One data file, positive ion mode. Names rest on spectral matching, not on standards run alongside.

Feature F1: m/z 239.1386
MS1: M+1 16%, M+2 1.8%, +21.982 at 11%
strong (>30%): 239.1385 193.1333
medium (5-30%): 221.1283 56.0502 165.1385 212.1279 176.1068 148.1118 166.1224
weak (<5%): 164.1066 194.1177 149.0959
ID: The ion is C12H19N2O3+. Class: Carboxylic acids and derivatives. Estimated probability 0.98. Eluted at 212 s. Energy setting: 35.
Annotated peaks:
- m/z 239.1385 precursor
- m/z 221.1283 C12H17N2O2+ (loss of H2O)
- m/z 212.1279 C11H18NO3+ (loss of HCN)
- m/z 194.1177 C11H16NO2+ (loss of CH3NO)
- m/z 193.1333 C11H17N2O+ (loss of CH2O2)
- m/z 176.1068 C11H14NO+ (loss of CH5NO2)
- m/z 166.1224 C10H16NO+ (loss of C2H3NO2)
- m/z 165.1385 C10H17N2+ (loss of C2H2O3)
- m/z 164.1066 C10H14NO+ (loss of C2H5NO2)
- m/z 149.0959 C10H13O+ (loss of C2H6N2O2)
- m/z 148.1118 C10H14N+ (loss of C2H5NO3)
- m/z 56.0502 C3H6N+

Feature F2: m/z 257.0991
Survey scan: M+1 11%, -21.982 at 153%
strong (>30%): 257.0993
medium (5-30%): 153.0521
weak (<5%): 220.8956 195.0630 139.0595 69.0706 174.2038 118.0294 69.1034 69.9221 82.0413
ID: C10H18NaO6+; most likely C10H18O6 as [M+Na]+. No structure assigned. Another ion of the same compound would help confirm this. Estimated probability 0.93. Eluted at 213 s. Energy setting: 35.
Annotated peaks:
- m/z 257.0993 precursor
- m/z 195.0630 C8H12NaO4+ (loss of C2H6O2)
- m/z 153.0521 C6H10NaO3+
- m/z 139.0595 C4H11O5+
- m/z 69.0706 C5H9+

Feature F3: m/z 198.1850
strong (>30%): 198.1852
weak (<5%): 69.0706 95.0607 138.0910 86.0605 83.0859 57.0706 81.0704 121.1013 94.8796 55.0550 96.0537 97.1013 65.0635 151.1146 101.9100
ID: The ion is C12H24NO+. Estimated probability 0.99. Eluted at 213 s. Energy setting: 35.
Chance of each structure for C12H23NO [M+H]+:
- Azacyclotridecan-2-one, O=C1CCCCCCCCCCCN1 0.08
- N-Octyl-2-pyrrolidone, CCCCCCCCN1CCCC1=O 0.07
- none of these 0.85
Annotated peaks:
- m/z 198.1852 precursor
- m/z 121.1013 C9H13+ (loss of C3H11NO)
- m/z 97.1013 C7H13+
- m/z 86.0605 C4H8NO+
- m/z 83.0859 C6H11+
- m/z 81.0704 C6H9+
- m/z 69.0706 C5H9+
- m/z 57.0706 C4H9+
- m/z 55.0550 C4H7+

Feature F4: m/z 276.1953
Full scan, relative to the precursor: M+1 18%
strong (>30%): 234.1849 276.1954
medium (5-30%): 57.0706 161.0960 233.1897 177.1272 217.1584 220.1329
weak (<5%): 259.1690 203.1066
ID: The ion is C17H26NO2+. Estimated probability 0.93. Eluted at 215 s. Energy setting: 35.
Chance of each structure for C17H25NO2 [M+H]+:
- CC(C)(C)c1cc(C2CC(=O)N2)cc(C(C)(C)C)c1O (in silico) 0.10
- 3-(3,5-ditert-butyl-2-hydroxyphenyl)prop-2-enamide, CC(C)(C)c1cc(C=CC(N)=O)c(O)c(C(C)(C)C)c1 0.03
- none of these 0.87
Annotated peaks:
- m/z 276.1954 precursor
- m/z 259.1690 C17H23O2+ (loss of NH3)
- m/z 234.1849 C15H24NO+ (loss of C2H2O)
- m/z 233.1897 C16H25O+ (loss of HNCO)
- m/z 220.1329 C13H18NO2+ (loss of C4H8)
- m/z 217.1584 C15H21O+ (loss of C2H5NO)
- m/z 203.1066 C13H15O2+ (loss of C4H11N)
- m/z 177.1272 C12H17O+ (loss of C5H9NO)
- m/z 161.0960 C11H13O+
- m/z 57.0706 C4H9+

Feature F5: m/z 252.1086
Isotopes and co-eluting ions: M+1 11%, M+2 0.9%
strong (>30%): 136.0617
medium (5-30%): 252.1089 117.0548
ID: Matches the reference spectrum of Deoxyadenosine. Formula C10H13N5O3, ion [M+H]+, structure n1cnc(N)c2ncn(C3CC(O)C(CO)O3)c12. Stereochemistry is not determined. Eluted at 216 s. Energy setting: 35.
Annotated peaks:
- m/z 252.1089 precursor
- m/z 136.0617 C5H6N5+ protonated adenine
- m/z 117.0548 C5H9O3+ (*C1CC(O)C(CO)O1)

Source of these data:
MS platform: Q Exactive
Dose: 90 nM
Material: marine particulate matter on filter
Setting: Puget Sound seawater, 8 m depth, summer
Latitude and longitude as deposited: 48.15 N, 123.01 W
Time: 96 hours
Treatment: 13C7,15N-labelled homarine
Method: HILIC positive mode DDA
Title: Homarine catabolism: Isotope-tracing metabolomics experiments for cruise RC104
